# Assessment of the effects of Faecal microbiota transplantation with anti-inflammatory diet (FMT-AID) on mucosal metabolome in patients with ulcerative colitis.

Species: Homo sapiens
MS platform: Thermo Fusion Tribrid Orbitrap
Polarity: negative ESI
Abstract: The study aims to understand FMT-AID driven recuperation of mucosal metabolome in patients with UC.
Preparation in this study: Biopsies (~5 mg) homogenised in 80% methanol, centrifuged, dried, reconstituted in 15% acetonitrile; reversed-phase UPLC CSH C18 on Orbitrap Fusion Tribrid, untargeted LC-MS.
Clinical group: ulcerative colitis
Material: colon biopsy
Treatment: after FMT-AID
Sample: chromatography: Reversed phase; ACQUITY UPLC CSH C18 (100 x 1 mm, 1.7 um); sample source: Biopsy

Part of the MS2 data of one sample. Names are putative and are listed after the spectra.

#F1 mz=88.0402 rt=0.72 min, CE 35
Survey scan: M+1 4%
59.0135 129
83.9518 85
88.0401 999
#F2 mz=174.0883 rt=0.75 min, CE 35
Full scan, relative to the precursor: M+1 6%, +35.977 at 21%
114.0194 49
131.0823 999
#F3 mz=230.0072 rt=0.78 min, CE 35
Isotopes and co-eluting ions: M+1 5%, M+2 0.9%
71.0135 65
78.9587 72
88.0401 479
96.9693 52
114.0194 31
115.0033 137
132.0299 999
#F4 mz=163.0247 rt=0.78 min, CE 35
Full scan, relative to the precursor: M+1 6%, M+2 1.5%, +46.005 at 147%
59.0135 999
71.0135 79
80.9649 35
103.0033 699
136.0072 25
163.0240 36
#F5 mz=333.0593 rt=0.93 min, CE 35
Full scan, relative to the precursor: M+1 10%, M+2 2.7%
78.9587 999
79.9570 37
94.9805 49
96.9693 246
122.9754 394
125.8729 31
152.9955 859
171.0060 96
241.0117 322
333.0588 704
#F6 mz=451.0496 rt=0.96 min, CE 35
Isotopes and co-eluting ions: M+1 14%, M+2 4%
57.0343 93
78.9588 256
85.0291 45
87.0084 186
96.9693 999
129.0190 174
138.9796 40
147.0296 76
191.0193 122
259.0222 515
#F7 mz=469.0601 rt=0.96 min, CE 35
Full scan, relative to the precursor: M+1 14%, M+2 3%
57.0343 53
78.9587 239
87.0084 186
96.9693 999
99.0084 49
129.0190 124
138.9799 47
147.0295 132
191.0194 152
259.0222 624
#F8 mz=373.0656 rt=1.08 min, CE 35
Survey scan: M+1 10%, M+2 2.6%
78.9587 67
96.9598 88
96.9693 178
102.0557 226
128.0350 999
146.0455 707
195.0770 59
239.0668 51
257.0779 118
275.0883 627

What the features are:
F1 (88.0402): The ion is C3H6NO2-. Possibly formed in the source. (p = 0.96).
Peak formulas, by exact mass: 59.0135: C2H3O2- loss of CH3N; 88.0401: C3H6NO2- (precursor)
F2 (174.0883): C6H12N3O3-; most likely C6H13N3O3 as [M-H]-. No structure assigned. Likely class: Carboxylic acids and derivatives. (p = 0.99).
Peak formulas, by exact mass: 114.0194: C4H4NO3- loss of C2H8N2; 131.0823: C5H11N2O2- loss of HNCO
Ranked candidates for C6H13N3O3 [M-H]-: 0.38 Citrulline, NC(=O)NCCCC(N)C(=O)O; 0.62 other
F3 (230.0072): C4H9NO8P-; most likely C4H10NO8P as [M-H]-. No structure assigned. Likely class: Carboxylic acids and derivatives. (p = 0.87).
Peak formulas, by exact mass: 71.0135: C3H3O2-; 78.9587: O3P-; 88.0401: C3H6NO2-; 96.9693: H2O4P-; 115.0033: C4H3O4-; 132.0299: C4H6NO4- loss of H3PO4
Ranked candidates for C4H10NO8P [M-H]-: 0.28 2-amino-3,4-dihydroxy-4-phosphonooxybutanoic acid, NC(C(=O)O)C(O)C(O)OP(=O)(O)O; 0.08 NC(CC(O)(O)OP(=O)(O)O)C(=O)O (in silico); 0.64 other
F4 (163.0247): The ion is C5H7O6-.
Peak formulas, by exact mass: 59.0135: C2H3O2-; 71.0135: C3H3O2- loss of C2H4O4; 103.0033: C3H3O4- loss of C2H4O2; 163.0240: C5H7O6- (precursor)
F5 (333.0593): C9H18O11P-; most likely C9H19O11P as [M-H]-. No structure assigned.
Peak formulas, by exact mass: 78.9587: O3P-; 96.9693: H2O4P-; 152.9955: C3H6O5P-; 171.0060: C3H8O6P-; 241.0117: C6H10O8P- loss of C3H8O3; 333.0588: C9H18O11P- (precursor)
Ranked candidates for C9H19O11P [M-H]-: 0.49 Glycerylphosphoinositol, O=P(O)(OCC(O)CO)OC1C(O)C(O)C(O)C(O)C1O; 0.07 O=P(O)(OCC(O)CO)OC1OC(CO)C(O)C(O)C1O; 0.03 O=P(O)(OC(CO)CO)OC1C(O)C(O)C(O)C(O)C1O (in silico); 0.41 other
F6 (451.0496): C12H20O16P-; most likely C12H21O16P as [M-H]-. No structure assigned. Likely class: Organooxygen compounds.
Peak formulas, by exact mass: 57.0343: C3H5O-; 78.9588: O3P-; 85.0291: C4H5O2-; 87.0084: C3H3O3-; 96.9693: H2O4P-; 129.0190: C5H5O4-; 138.9796: C2H4O5P-; 147.0296: C5H7O5-; 191.0193: C6H7O7-; 259.0222: C6H12O9P-
Ranked candidates for C12H21O16P [M-H]-: 0.17 O=CC(O)C(O)C(O)C(O)COP(=O)(O)OC(C(=O)O)C(O)C(O)C(O)C(=O)O; 0.04 O=C(O)C(O)C(O)C(OC1OC(COP(=O)(O)O)C(O)C(O)C1O)C(O)C(=O)O (in silico); 0.79 other
F7 (469.0601): The ion is C12H22O17P-. This ion alone may not settle the call. (p = 0.95).
Peak formulas, by exact mass: 57.0343: C3H5O-; 78.9587: O3P-; 87.0084: C3H3O3-; 96.9693: H2O4P-; 99.0084: C4H3O3-; 129.0190: C5H5O4-; 138.9799: C2H4O5P-; 147.0295: C5H7O5-; 191.0194: C6H7O7-; 259.0222: C6H12O9P-
F8 (373.0656): Best formula C10H19N2O11P as [M-H]-; not identified further.
Peak formulas, by exact mass: 78.9587: O3P-; 96.9693: H2O4P-; 102.0557: C4H8NO2-; 128.0350: C5H6NO3-; 146.0455: C5H8NO4-; 195.0770: C9H11N2O3-; 275.0883: C10H15N2O7- loss of H3PO4
